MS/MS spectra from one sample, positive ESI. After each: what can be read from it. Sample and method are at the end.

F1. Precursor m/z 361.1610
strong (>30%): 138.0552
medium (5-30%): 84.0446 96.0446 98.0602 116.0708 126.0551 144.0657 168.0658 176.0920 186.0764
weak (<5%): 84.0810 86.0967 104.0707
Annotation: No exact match. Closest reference: (anNAM)-A, CC(=O)NC1C2OCC(O2)C(O)C1OC(C)C(=O)NC(C)C(=O)O ([M+H]+ 347.1449), shifted by +14.0157 (+CH2). Likely C15H24N2O8, observed as [M+H]+. The formula is firmer than the structure. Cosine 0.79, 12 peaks. Observed at 223 s.
Peak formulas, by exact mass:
  84.0446 = C4H6NO+
  84.0810 = C5H10N+
  86.0967 = C5H12N+
  98.0602 = C5H8NO+
  104.0707 = C4H10NO2+
  126.0551 = C6H8NO2+
  138.0552 = C7H8NO2+
  144.0657 = C6H10NO3+
  168.0658 = C8H10NO3+ (C7H15NO5 lost)
  176.0920 = C7H14NO4+ (C8H11NO4 lost)
  186.0764 = C8H12NO4+ (C7H13NO4 lost)

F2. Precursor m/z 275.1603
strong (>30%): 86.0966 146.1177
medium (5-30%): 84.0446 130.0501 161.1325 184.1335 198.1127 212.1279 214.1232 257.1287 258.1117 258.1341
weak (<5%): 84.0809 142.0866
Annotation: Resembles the [M+H]+ spectrum of gamma-Glutamylleucine (CC(C)CC(N=C(O)CCC(N)C(=O)O)C(=O)O, m/z 261.1445); the precursor differs by +CH2. Formula C12H22N2O5, [M+H]+. Reads as one more CH2 (methylated form or homolog). The scaffold is a hypothesis. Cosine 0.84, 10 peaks. Observed at 227 s.
Peak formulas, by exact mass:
  84.0446 = C4H6NO+ (C8H17NO4 lost)
  86.0966 = C5H12N+ (C7H11NO5 lost)
  130.0501 = C5H8NO3+ (C7H15NO2 lost)
  146.1177 = C7H16NO2+ (C5H7NO3 lost)
  184.1335 = C10H18NO2+ (C2H5NO3 lost)
  198.1127 = C10H16NO3+ (C2H7NO2 lost)
  212.1279 = C11H18NO3+ (CH5NO2 lost)
  258.1341 = C12H20NO5+ (NH3 lost)

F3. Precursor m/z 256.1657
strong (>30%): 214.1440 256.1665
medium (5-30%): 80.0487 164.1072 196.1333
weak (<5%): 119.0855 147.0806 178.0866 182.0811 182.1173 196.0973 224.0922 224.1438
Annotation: Likely formula C12H21N3O3 ([M+H]+, ion C12H22N3O3+). Observed at 231 s.
Peak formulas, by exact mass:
  80.0487 = C5H6N+ (C7H16N2O3 lost)
  164.1072 = C10H14NO+ (C2H8N2O2 lost)
  182.1173 = C10H16NO2+ (C2H6N2O lost)
  196.0973 = C10H14NO3+ (C2H8N2 lost)
  196.1333 = C11H18NO2+ (CH4N2O lost)
  214.1440 = C11H20NO3+ (CH2N2 lost)
  256.1665 = C12H22N3O3+ (precursor)

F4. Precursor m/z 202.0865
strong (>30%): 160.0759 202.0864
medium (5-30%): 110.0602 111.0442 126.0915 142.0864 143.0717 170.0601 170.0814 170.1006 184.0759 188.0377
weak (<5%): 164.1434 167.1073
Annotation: Ion formula C12H12NO2+; adduct and structure open. Observed at 237 s.
Peak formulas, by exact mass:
  110.0602 = C6H8NO+ (C6H4O lost)
  111.0442 = C6H7O2+ (C6H5N lost)
  160.0759 = C10H10NO+ (C2H2O lost)
  170.0601 = C11H8NO+ (CH4O lost)
  184.0759 = C12H10NO+ (H2O lost)
  202.0864 = C12H12NO2+ (precursor)

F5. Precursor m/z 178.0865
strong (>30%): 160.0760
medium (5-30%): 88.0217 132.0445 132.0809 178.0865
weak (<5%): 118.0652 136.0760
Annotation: Likely formula C10H11NO2 ([M+H]+, ion C10H12NO2+). Observed at 239 s.
Possible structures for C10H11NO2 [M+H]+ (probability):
  3-(2-hydroxyethyl)-1,3-dihydroindol-2-one, O=C1Nc2ccccc2C1CCO, p=9%
  3-hydroxy-1,3,4,5-tetrahydro-1-benzazepin-2-one, O=C1Nc2ccccc2CCC1O, p=8%
  3a-Hydroxyfuroindoline, OC12CCOC1Nc1ccccc12, p=4%
  CC1c2ccccc2NC(=O)C1O (in silico), p=3%
  none of these, p=76%
Peak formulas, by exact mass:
  118.0652 = C8H8N+ (C2H4O2 lost)
  132.0445 = C8H6NO+ (C2H6O lost)
  132.0809 = C9H10N+ (CH2O2 lost)
  160.0760 = C10H10NO+ (H2O lost)
  178.0865 = C10H12NO2+ (precursor)

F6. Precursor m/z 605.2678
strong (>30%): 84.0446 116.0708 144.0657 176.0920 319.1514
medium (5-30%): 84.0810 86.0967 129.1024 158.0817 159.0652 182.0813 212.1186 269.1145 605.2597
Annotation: Likely formula C25H40N4O13 ([M+H]+, ion C25H41N4O13+). Likely class: Carboxylic acids and derivatives. Observed at 240 s.
Possible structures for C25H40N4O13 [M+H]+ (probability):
  COC(=O)CCC(NC(=O)CCC(NC(=O)CCC(NC(=O)CCC(N)C(=O)OC)C(=O)OC)C(=O)OC)C(=O)OC (in silico), p=15%
  none of these, p=85%
Peak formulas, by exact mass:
  84.0446 = C4H6NO+
  84.0810 = C5H10N+
  86.0967 = C5H12N+
  116.0708 = C5H10NO2+
  129.1024 = C6H13N2O+
  144.0657 = C6H10NO3+
  158.0817 = C7H12NO3+
  159.0652 = C7H11O4+
  176.0920 = C7H14NO4+
  182.0813 = C9H12NO3+
  212.1186 = C13H14N3+
  269.1145 = C12H17N2O5+

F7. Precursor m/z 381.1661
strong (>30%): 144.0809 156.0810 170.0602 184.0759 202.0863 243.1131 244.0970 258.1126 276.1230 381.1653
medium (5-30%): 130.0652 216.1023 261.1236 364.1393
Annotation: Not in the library, but it fragments like 1-beta-D-Glucopyranosyl-L-tryptophan (NC(Cc1cn(C2OC(CO)C(O)C(O)C2O)c2ccccc12)C(=O)O) offset by +14.0157 = +CH2. Formula C18H24N2O7, [M+H]+. The formula is firmer than the structure. Observed at 247 s.
Peak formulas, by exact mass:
  130.0652 = C9H8N+
  144.0809 = C10H10N+
  156.0810 = C11H10N+
  170.0602 = C11H8NO+
  184.0759 = C12H10NO+ (C6H15NO6 lost)
  202.0863 = C12H12NO2+ (C6H13NO5 lost)
  216.1023 = C13H14NO2+ (C5H11NO5 lost)
  243.1131 = C14H15N2O2+ (C4H10O5 lost)
  244.0970 = C14H14NO3+ (C4H11NO4 lost)
  258.1126 = C15H16NO3+ (C3H9NO4 lost)
  276.1230 = C15H18NO4+ (C3H7NO3 lost)
  381.1653 = C18H25N2O7+ (precursor)

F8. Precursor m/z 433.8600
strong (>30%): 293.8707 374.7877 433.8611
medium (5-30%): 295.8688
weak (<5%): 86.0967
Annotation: Unknown. Observed at 248 s.

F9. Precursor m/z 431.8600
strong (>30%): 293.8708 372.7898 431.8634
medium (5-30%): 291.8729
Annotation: No annotation. Observed at 248 s.

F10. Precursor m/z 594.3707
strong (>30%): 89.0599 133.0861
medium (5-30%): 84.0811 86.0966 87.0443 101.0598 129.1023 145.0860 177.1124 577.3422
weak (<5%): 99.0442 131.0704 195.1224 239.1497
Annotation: Ion formula C25H56NO14+; adduct and structure open. Likely class: Glycerolipids. Observed at 251 s.
Peak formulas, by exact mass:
  87.0443 = C4H7O2+
  89.0599 = C4H9O2+
  101.0598 = C5H9O2+
  131.0704 = C6H11O3+
  133.0861 = C6H13O3+
  145.0860 = C7H13O3+
  177.1124 = C8H17O4+
  195.1224 = C8H19O5+
  239.1497 = C10H23O6+
  577.3422 = C25H53O14+ (NH3 lost)

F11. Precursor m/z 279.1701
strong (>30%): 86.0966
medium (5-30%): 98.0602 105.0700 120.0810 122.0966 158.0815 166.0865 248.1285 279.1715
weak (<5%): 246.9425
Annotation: Likely formula C15H22N2O3 ([M+H]+, ion C15H23N2O3+). Likely class: Carboxylic acids and derivatives. Observed at 254 s.
Peak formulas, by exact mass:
  86.0966 = C5H12N+ (C10H11NO3 lost)
  98.0602 = C5H8NO+ (C10H15NO2 lost)
  105.0700 = C8H9+ (C7H14N2O3 lost)
  120.0810 = C8H10N+ (C7H13NO3 lost)
  122.0966 = C8H12N+ (C7H11NO3 lost)
  158.0815 = C7H12NO3+ (C8H11N lost)
  166.0865 = C9H12NO2+ (C6H11NO lost)
  248.1285 = C14H18NO3+ (CH5N lost)
  279.1715 = C15H23N2O3+ (precursor)

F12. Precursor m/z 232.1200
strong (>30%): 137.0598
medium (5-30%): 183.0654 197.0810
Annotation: Unassigned. Observed at 255 s.

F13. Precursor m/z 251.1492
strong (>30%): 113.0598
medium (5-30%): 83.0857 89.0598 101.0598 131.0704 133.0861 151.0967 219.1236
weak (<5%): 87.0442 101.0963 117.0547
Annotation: Likely formula C11H22O6 ([M+H]+, ion C11H23O6+). Observed at 256 s.
Peak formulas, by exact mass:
  83.0857 = C6H11+ (C5H12O6 lost)
  87.0442 = C4H7O2+ (C7H16O4 lost)
  89.0598 = C4H9O2+ (C7H14O4 lost)
  101.0598 = C5H9O2+ (C6H14O4 lost)
  113.0598 = C6H9O2+ (C5H14O4 lost)
  117.0547 = C5H9O3+ (C6H14O3 lost)
  131.0704 = C6H11O3+ (C5H12O3 lost)
  133.0861 = C6H13O3+ (C5H10O3 lost)
  151.0967 = C6H15O4+ (C5H8O2 lost)
  219.1236 = C10H19O5+ (CH4O lost)

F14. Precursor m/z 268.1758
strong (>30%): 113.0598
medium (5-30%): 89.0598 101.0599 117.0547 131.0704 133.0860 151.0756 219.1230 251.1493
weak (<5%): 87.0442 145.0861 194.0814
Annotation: Likely formula C11H22O6 ([M+NH4]+, ion C11H26NO6+). Observed at 256 s.
Peak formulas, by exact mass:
  89.0598 = C4H9O2+ (C7H17NO4 lost)
  101.0599 = C5H9O2+ (C6H17NO4 lost)
  113.0598 = C6H9O2+ (C5H17NO4 lost)
  117.0547 = C5H9O3+ (C6H17NO3 lost)
  131.0704 = C6H11O3+ (C5H15NO3 lost)
  133.0860 = C6H13O3+ (C5H13NO3 lost)
  151.0756 = C9H11O2+ (C2H15NO4 lost)
  219.1230 = C10H19O5+ (CH7NO lost)
  251.1493 = C11H23O6+ (NH3 lost)

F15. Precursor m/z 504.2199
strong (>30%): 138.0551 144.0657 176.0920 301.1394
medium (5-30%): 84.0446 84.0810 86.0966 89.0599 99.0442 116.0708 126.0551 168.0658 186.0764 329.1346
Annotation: Level 3: related to the [M+H]+ ion of (anNAM)-Ae, CC(=O)NC1C2OCC(O2)C(O)C1OC(C)C(=O)NC(C)C(=O)NC(CCC(=O)O)C(=O)O, with +C2H4 (+28.0313 Da). Likely C21H33N3O11, observed as [M+H]+. Treat the relationship as a lead only. Observed at 258 s.
Peak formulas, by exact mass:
  84.0810 = C5H10N+
  116.0708 = C5H10NO2+
  126.0551 = C6H8NO2+
  138.0551 = C7H8NO2+
  144.0657 = C6H10NO3+
  168.0658 = C8H10NO3+
  176.0920 = C7H14NO4+
  186.0764 = C8H12NO4+
  301.1394 = C13H21N2O6+
  329.1346 = C14H21N2O7+ (C7H13NO4 lost)

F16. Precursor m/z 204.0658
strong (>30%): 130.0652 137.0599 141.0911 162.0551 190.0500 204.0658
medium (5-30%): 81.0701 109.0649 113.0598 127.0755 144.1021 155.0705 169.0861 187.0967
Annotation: Likely formula C11H9NO3 ([M+H]+, ion C11H10NO3+). Observed at 259 s.
Possible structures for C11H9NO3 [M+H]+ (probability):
  Indole-3-pyrubate, O=C(O)C(=O)Cc1c[nH]c2ccccc12, p=7%
  methyl 4-oxo-1H-quinoline-2-carboxylate, COC(=O)c1cc(=O)c2ccccc2[nH]1, p=4%
  none of these, p=89%
Peak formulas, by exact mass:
  130.0652 = C9H8N+ (C2H2O3 lost)
  137.0599 = C8H9O2+ (C3HNO lost)
  162.0551 = C9H8NO2+ (C2H2O lost)
  190.0500 = C10H8NO3+ (CH2 lost)
  204.0658 = C11H10NO3+ (precursor)

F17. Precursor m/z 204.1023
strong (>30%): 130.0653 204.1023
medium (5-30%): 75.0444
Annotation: Ion formula C12H14NO2+; adduct and structure open. Observed at 263 s.
Peak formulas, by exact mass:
  75.0444 = C3H7O2+ (C9H7N lost)
  130.0653 = C9H8N+ (C3H6O2 lost)
  204.1023 = C12H14NO2+ (precursor)

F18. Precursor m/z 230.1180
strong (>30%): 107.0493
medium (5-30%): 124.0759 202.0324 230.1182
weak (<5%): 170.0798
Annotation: Ion formula C14H16NO2+; adduct and structure open. Observed at 263 s.
Peak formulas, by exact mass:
  107.0493 = C7H7O+ (C7H9NO lost)
  124.0759 = C7H10NO+ (C7H6O lost)
  230.1182 = C14H16NO2+ (precursor)

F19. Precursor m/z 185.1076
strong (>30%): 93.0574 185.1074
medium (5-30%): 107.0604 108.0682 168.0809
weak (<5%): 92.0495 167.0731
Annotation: Ion formula C12H13N2+; adduct and structure open. Observed at 268 s.
Peak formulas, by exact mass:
  92.0495 = C6H6N+ (C6H7N lost)
  93.0574 = C6H7N+•
  107.0604 = C6H7N2+ (C6H6 lost)
  108.0682 = C6H8N2+•
  168.0809 = C12H10N+ (NH3 lost)
  185.1074 = C12H13N2+ (precursor)

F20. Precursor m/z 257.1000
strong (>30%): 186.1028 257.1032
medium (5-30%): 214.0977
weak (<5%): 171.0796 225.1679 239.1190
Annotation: No confident match or formula. Observed at 269 s.

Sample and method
Source given for the study: environmental samples
MS platform: Q Exactive
Sample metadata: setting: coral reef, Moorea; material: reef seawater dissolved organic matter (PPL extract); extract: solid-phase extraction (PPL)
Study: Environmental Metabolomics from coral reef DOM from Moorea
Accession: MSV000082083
